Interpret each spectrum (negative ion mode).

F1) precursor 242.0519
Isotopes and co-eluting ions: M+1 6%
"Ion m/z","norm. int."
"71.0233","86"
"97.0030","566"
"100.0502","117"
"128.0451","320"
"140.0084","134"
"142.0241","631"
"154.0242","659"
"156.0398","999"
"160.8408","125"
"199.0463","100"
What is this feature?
Best ion formula, uncertain: C7H8N5O5-. Eluted at 281 s. Energy setting: 30.
Peaks:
97.0030 = C3HN2O2-
100.0502 = C3H6N3O-
128.0451 = C4H6N3O2-
140.0084 = C4H2N3O3-
142.0241 = C4H4N3O3-
154.0242 = C5H4N3O3- (C2H4N2O2 lost)
156.0398 = C5H6N3O3- (C2H2N2O2 lost)
199.0463 = C6H7N4O4- (HNCO lost)

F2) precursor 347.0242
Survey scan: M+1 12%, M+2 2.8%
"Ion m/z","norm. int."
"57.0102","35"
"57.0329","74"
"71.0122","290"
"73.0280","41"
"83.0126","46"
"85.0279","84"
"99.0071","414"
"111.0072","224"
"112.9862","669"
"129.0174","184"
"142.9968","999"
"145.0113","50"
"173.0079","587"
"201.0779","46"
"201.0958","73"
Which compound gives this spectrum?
Ion formula C12H11O12-; adduct and structure open. Eluted at 282 s. Energy setting: 30.
Peaks:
57.0329 = C3H5O-
71.0122 = C3H3O2-
73.0280 = C3H5O2-
83.0126 = C4H3O2-
85.0279 = C4H5O2-
99.0071 = C4H3O3-
111.0072 = C5H3O3-
112.9862 = C4HO4-
129.0174 = C5H5O4-
142.9968 = C5H3O5-
173.0079 = C6H5O6-

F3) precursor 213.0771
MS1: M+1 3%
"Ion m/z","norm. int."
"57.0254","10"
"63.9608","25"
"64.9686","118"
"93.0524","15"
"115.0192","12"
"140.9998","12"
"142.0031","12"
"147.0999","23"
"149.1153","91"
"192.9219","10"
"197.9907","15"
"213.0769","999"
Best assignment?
Unassigned. Eluted at 286 s. Energy setting: 30.

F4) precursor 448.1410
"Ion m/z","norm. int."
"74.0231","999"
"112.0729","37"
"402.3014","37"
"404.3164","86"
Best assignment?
Unknown. Eluted at 298 s. Energy setting: 30.

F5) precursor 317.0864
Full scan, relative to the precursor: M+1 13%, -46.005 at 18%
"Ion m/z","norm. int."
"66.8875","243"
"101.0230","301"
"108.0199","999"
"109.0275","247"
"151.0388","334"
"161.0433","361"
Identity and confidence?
Ion formula C13H17O9-; adduct and structure open. Eluted at 300 s. Energy setting: 30.
Peaks:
101.0230 = C4H5O3-
108.0199 = C6H4O2-•
109.0275 = C6H5O2-
151.0388 = C8H7O3-
161.0433 = C6H9O5-

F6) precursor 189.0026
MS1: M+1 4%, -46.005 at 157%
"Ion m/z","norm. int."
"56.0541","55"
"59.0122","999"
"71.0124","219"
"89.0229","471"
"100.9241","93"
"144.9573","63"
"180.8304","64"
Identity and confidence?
Ion formula C6H5O7-; adduct and structure open. This ion alone may not settle the call. Eluted at 309 s. Energy setting: 30.
Peaks:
59.0122 = C2H3O2-
71.0124 = C3H3O2-
89.0229 = C3H5O3- (C3O4 lost)

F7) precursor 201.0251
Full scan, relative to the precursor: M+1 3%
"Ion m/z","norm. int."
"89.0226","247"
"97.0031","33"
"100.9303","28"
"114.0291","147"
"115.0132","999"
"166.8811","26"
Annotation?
Best ion formula, uncertain: C5H5N4O5-. Eluted at 313 s. Energy setting: 30.
Peaks:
89.0226 = C3H5O3-
114.0291 = C3H4N3O2- (C2HNO3 lost)
115.0132 = C3H3N2O3- (C2H2N2O2 lost)
Structure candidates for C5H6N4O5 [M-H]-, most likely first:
NC(=O)NC1=NC(=O)NC1(O)C(=O)O: 0.11
4-(carbamoylamino)-2,5-dioxoimidazolidine-4-carboxylic acid, NC(=O)NC1(C(=O)O)NC(=O)NC1=O: 0.11
4,5-dihydroxy-7,9-dihydro-3H-purine-2,6,8-trione, O=C1NC(=O)C2(O)NC(=O)NC2(O)N1: 0.07
N-carbamoyl-4-hydroxy-2,5-dioxoimidazolidine-4-carboxamide, NC(=O)NC(=O)C1(O)NC(=O)NC1=O: 0.06
(1,4,5-trihydroxy-6-oxopyrimidin-2-yl)urea, NC(=O)Nc1nc(O)c(O)c(=O)n1O: 0.05
other: 0.60

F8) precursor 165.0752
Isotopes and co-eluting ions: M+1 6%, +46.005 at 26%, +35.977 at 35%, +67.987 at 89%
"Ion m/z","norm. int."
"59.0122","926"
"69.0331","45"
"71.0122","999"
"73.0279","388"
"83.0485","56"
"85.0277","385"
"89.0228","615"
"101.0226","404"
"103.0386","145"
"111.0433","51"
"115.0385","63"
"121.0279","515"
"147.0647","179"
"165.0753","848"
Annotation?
Ion formula C6H13O5-; adduct and structure open. Likely class: Organooxygen compounds. Eluted at 327 s. Energy setting: 30.
Peaks:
59.0122 = C2H3O2-
69.0331 = C4H5O- (C2H8O4 lost)
71.0122 = C3H3O2- (C3H10O3 lost)
73.0279 = C3H5O2- (C3H8O3 lost)
83.0485 = C5H7O- (CH6O4 lost)
85.0277 = C4H5O2- (C2H8O3 lost)
89.0228 = C3H5O3- (C3H8O2 lost)
101.0226 = C4H5O3- (C2H8O2 lost)
103.0386 = C4H7O3- (C2H6O2 lost)
111.0433 = C6H7O2- (3 H2O lost)
115.0385 = C5H7O3- (CH6O2 lost)
147.0647 = C6H11O4- (H2O lost)
165.0753 = precursor

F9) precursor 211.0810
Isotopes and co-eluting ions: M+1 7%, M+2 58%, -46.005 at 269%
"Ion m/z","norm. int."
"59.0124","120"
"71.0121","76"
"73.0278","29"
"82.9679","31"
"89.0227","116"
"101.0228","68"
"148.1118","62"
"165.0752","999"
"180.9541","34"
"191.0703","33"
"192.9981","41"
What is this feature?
Ion formula C7H15O7-; adduct and structure open. Likely class: Organooxygen compounds. Eluted at 328 s. Energy setting: 30.
Peaks:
59.0124 = C2H3O2-
71.0121 = C3H3O2-
89.0227 = C3H5O3-
101.0228 = C4H5O3-
165.0752 = C6H13O5- (CH2O2 lost)

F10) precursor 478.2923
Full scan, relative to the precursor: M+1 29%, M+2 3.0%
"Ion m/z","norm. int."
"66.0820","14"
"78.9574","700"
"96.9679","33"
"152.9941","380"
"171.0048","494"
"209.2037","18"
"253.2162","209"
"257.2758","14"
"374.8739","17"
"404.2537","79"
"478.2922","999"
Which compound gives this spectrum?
Ion formula C23H45NO7P-; adduct and structure open. Eluted at 337 s. Energy setting: 30.
Peaks:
78.9574 = O3P-
96.9679 = H2O4P-
152.9941 = C3H6O5P-
171.0048 = C3H8O6P-
253.2162 = C16H29O2-
404.2537 = C20H39NO5P- (C3H6O2 lost)
478.2922 = precursor

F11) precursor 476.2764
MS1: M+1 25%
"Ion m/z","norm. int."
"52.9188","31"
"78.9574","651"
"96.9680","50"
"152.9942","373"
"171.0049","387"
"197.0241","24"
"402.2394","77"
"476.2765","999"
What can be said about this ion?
Ion formula C23H43NO7P-; adduct and structure open. Likely class: Glycerophospholipids. Eluted at 339 s. Energy setting: 30.
Peaks:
78.9574 = O3P-
96.9680 = H2O4P-
152.9942 = C3H6O5P-
171.0049 = C3H8O6P-
402.2394 = C20H37NO5P- (C3H6O2 lost)
476.2765 = precursor

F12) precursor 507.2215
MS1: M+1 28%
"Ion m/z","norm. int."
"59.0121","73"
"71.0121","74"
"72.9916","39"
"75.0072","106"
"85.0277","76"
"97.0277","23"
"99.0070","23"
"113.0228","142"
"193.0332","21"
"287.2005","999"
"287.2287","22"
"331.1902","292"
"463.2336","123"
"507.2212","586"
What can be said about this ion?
Likely formula C26H36O10 ([M-H]-, ion C26H35O10-). Eluted at 339 s. Energy setting: 30.
Peaks:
59.0121 = C2H3O2-
71.0121 = C3H3O2-
75.0072 = C2H3O3-
85.0277 = C4H5O2-
113.0228 = C5H5O3-
287.2005 = C19H27O2-
331.1902 = C20H27O4-
507.2212 = precursor

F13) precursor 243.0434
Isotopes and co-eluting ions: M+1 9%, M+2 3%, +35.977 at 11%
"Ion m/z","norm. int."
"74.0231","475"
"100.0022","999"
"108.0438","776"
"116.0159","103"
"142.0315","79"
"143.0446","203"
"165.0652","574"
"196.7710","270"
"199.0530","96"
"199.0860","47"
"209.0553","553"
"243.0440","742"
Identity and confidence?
Likely formula C9H12N2O4S ([M-H]-, ion C9H11N2O4S-). Likely class: Carboxylic acids and derivatives. Eluted at 343 s. Energy setting: 30.
Peaks:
74.0231 = C2H4NO2-
100.0022 = C3H2NO3-
108.0438 = C6H6NO-
116.0159 = C4H6NOS-
142.0315 = C6H8NOS-
143.0446 = C5H7N2O3- (C4H4OS lost)
165.0652 = C8H9N2O2- (CH2O2S lost)
199.0530 = C8H11N2O2S- (CO2 lost)
209.0553 = C9H9N2O4- (H2S lost)
243.0440 = precursor
Structure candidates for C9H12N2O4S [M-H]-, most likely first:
O=C(O)CNC(=O)C1CSC2CCC(=O)N21 (in silico): 0.20
other: 0.80

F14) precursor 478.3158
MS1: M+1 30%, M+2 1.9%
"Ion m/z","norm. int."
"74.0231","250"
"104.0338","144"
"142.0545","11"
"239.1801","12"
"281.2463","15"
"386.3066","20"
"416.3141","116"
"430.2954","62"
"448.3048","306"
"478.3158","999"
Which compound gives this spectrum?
Likely formula C27H45NO6 ([M-H]-, ion C27H44NO6-). Likely class: Steroids and steroid derivatives. Eluted at 345 s. Energy setting: 30.
Peaks:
74.0231 = C2H4NO2-
104.0338 = C3H6NO3-
281.2463 = C18H33O2-
416.3141 = C26H42NO3- (CH2O3 lost)
448.3048 = C26H42NO5- (CH2O lost)
478.3158 = precursor

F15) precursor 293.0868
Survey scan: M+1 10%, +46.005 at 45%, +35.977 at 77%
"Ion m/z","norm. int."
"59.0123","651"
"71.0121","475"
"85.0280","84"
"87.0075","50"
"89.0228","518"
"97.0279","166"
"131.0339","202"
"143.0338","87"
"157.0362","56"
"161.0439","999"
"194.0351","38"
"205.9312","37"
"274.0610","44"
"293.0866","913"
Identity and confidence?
Ion formula C11H17O9-; adduct and structure open. Eluted at 348 s. Energy setting: 30.
Peaks:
59.0123 = C2H3O2-
71.0121 = C3H3O2-
85.0280 = C4H5O2-
87.0075 = C3H3O3-
89.0228 = C3H5O3-
97.0279 = C5H5O2-
131.0339 = C5H7O4-
143.0338 = C6H7O4-
161.0439 = C6H9O5-
293.0866 = precursor

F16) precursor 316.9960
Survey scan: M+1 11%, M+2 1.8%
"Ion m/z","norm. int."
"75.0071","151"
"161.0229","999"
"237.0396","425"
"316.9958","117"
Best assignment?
Likely formula C11H10O9S ([M-H]-, ion C11H9O9S-). Eluted at 352 s. Energy setting: 30.
Peaks:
75.0071 = C2H3O3-
161.0229 = C9H5O3-
237.0396 = C11H9O6- (SO3 lost)
316.9958 = precursor
Structure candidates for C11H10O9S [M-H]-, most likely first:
O=C(O)COC(=O)C=Cc1ccc(O)c(OS(=O)(=O)O)c1 (in silico): 0.06
O=C(O)COC(=O)C=Cc1ccc(OS(=O)(=O)O)c(O)c1 (in silico): 0.05
other: 0.89

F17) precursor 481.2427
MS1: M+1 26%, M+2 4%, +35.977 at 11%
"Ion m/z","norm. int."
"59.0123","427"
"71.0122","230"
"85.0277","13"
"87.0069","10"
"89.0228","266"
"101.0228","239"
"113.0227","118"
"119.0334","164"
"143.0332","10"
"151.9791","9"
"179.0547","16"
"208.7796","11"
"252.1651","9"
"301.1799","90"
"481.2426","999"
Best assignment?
Likely formula C25H38O9 ([M-H]-, ion C25H37O9-). Eluted at 353 s. Energy setting: 30.
Peaks:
59.0123 = C2H3O2-
71.0122 = C3H3O2-
89.0228 = C3H5O3-
101.0228 = C4H5O3-
113.0227 = C5H5O3-
119.0334 = C4H7O4-
301.1799 = C19H25O3-
481.2426 = precursor
Structure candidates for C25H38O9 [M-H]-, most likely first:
2-Glucopyranosylatractyligenin, C=C1C2CCC3C4(C)CC(OC5OC(CO)C(O)C(O)C5O)CC(C(=O)O)C4CCC3(C2)C1O: 0.17
Fraxinuacidoside, CC1=CC(C2=C(C)CCC(OC3OC(CO)C(O)C(O)C3O)C2(C)C)C(C=C(C)C(=O)O)OC1: 0.11
other: 0.72

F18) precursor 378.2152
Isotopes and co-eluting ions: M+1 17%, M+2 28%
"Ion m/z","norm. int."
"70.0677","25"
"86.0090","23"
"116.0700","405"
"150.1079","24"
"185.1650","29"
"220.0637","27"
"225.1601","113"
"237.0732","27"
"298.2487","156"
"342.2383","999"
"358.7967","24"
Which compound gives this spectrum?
Likely formula C17H33N3O4 ([M+Cl]-, ion C17H33ClN3O4-). Eluted at 355 s. Energy setting: 30.
Peaks:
116.0700 = C5H10NO2-
225.1601 = C12H21N2O2-
298.2487 = C16H32N3O2- (CHClO2 lost)
342.2383 = C17H32N3O4- (HCl lost)

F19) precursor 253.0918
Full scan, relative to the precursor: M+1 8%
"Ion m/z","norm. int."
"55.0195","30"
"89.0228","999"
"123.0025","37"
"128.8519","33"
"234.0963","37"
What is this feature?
Ion formula C9H17O8-; adduct and structure open. Eluted at 356 s. Energy setting: 30.
Peaks:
89.0228 = C3H5O3-

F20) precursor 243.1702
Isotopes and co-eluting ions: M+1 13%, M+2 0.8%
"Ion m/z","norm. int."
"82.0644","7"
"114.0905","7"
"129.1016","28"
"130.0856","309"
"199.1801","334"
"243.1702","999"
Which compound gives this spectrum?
Ion formula C12H23N2O3-; adduct and structure open. Likely class: Carboxylic acids and derivatives. Eluted at 372 s. Energy setting: 30.
Peaks:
129.1016 = C6H13N2O-
130.0856 = C6H12NO2-
199.1801 = C11H23N2O- (CO2 lost)
243.1702 = precursor

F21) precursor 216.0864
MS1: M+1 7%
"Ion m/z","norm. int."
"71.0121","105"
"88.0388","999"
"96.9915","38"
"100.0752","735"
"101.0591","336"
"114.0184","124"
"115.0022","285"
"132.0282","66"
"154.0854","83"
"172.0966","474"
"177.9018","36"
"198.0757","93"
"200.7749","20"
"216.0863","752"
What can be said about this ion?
Ion formula C9H14NO5-; adduct and structure open. Likely class: Carboxylic acids and derivatives. Eluted at 384 s. Energy setting: 30.
Peaks:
71.0121 = C3H3O2-
88.0388 = C3H6NO2-
100.0752 = C5H10NO-
101.0591 = C5H9O2-
114.0184 = C4H4NO3-
115.0022 = C4H3O4-
132.0282 = C4H6NO4- (C5H8O lost)
154.0854 = C8H12NO2- (CH2O3 lost)
172.0966 = C8H14NO3- (CO2 lost)
198.0757 = C9H12NO4- (H2O lost)
216.0863 = precursor

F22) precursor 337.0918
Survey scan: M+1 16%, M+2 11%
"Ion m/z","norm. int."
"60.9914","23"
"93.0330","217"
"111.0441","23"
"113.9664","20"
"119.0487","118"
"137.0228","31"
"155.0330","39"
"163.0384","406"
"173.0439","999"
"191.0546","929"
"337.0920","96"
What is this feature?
Ion formula C16H17O8-; adduct and structure open. Likely class: Organooxygen compounds. Eluted at 391 s. Energy setting: 30.
Peaks:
93.0330 = C6H5O-
119.0487 = C8H7O-
163.0384 = C9H7O3-
173.0439 = C7H9O5-
191.0546 = C7H11O6-
337.0920 = precursor

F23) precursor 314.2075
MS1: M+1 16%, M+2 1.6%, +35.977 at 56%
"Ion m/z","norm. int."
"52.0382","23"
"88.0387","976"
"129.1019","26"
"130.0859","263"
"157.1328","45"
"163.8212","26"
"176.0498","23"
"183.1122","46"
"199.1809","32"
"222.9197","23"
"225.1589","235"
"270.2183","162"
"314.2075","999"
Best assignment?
Ion formula C15H28N3O4-; adduct and structure open. Likely class: Polypeptides. Eluted at 402 s. Energy setting: 30.
Peaks:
88.0387 = C3H6NO2-
130.0859 = C6H12NO2-
157.1328 = C8H17N2O-
183.1122 = C9H15N2O2-
225.1589 = C12H21N2O2- (C3H7NO2 lost)
314.2075 = precursor

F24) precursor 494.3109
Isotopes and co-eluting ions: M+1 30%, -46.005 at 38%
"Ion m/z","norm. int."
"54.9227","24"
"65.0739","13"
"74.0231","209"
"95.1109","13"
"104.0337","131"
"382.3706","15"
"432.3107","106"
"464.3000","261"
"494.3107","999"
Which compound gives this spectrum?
Ion formula C27H44NO7-; adduct and structure open. Likely class: Steroids and steroid derivatives. Eluted at 406 s. Energy setting: 30.
Peaks:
74.0231 = C2H4NO2-
104.0337 = C3H6NO3-
432.3107 = C26H42NO4- (CH2O3 lost)
464.3000 = C26H42NO6- (CH2O lost)
494.3107 = precursor

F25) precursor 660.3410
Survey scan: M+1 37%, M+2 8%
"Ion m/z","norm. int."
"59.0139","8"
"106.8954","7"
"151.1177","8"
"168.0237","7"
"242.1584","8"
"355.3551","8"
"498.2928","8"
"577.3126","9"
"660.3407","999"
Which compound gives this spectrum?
No annotation. Eluted at 409 s. Energy setting: 30.

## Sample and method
Instrument: Thermo Q Exactive Plus Orbitrap
Sample: run type: pooled QC; method: HILIC, negative mode; material: Jejunum
Study: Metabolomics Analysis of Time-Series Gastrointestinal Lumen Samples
